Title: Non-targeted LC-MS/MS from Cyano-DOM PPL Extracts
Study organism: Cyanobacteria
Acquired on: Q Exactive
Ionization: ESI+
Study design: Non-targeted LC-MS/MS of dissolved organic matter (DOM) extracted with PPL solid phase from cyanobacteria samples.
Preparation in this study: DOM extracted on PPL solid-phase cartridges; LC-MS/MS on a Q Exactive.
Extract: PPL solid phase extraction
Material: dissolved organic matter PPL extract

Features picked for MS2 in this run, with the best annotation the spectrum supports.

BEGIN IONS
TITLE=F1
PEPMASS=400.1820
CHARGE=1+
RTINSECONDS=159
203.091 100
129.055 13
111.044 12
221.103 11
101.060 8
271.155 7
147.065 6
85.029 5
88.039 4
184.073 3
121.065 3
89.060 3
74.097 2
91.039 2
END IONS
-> C15H30NO11+; most likely C15H26O11 as [M+NH4]+. No structure assigned.
Annotated peaks: 271.155 C14H23O5+; 221.103 C9H17O6+; 203.091 C9H15O5+; 147.065 C6H11O4+; 129.055 C6H9O3+; 111.044 C6H7O2+; 101.060 C5H9O2+; 85.029 C4H5O2+

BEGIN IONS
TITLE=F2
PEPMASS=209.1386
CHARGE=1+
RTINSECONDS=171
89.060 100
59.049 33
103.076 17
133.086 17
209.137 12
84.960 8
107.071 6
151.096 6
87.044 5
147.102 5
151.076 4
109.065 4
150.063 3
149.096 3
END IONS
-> C9H21O5+; most likely C9H20O5 as [M+H]+. No structure assigned. Likely class: Organooxygen compounds.
Candidates for C9H20O5 [M+H]+, with the chance of each: 16% 2-[2-[2-(2-hydroxyethoxy)ethoxy]ethoxy]propan-1-ol, CC(CO)OCCOCCOCCO (in silico); 6% COCCOCCOCCOCCO; 78% none of these
Annotated peaks: 209.137 precursor; 151.096 C6H15O4+; 147.102 C7H15O3+; 133.086 C6H13O3+; 107.071 C4H11O3+; 103.076 C5H11O2+; 89.060 C4H9O2+; 87.044 C4H7O2+; 59.049 C3H7O+

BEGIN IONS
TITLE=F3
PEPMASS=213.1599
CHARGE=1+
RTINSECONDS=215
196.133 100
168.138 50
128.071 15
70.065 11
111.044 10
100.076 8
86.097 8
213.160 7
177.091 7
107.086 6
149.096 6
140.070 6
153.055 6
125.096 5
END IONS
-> Ion formula C11H21N2O2+; adduct and structure open.
Annotated peaks: 213.160 precursor; 196.133 C11H18NO2+; 168.138 C10H18NO+; 149.096 C10H13O+; 140.070 C7H10NO2+; 128.071 C6H10NO2+; 125.096 C8H13O+; 111.044 C6H7O2+; 107.086 C8H11+; 100.076 C5H10NO+; 86.097 C5H12N+; 70.065 C4H8N+

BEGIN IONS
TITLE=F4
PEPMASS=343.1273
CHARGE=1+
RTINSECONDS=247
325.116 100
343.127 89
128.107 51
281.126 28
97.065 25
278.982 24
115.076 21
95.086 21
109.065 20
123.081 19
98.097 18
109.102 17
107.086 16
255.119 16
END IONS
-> Ion formula C16H20N2NaO5+; adduct and structure open. Another ion of the same compound would help confirm this.
Annotated peaks: 343.127 precursor; 325.116 C16H18N2NaO4+; 281.126 C15H18N2NaO2+; 128.107 C7H14NO+; 123.081 C8H11O+; 115.076 C6H11O2+; 109.102 C8H13+; 109.065 C7H9O+; 107.086 C8H11+; 98.097 C6H12N+; 97.065 C6H9O+; 95.086 C7H11+
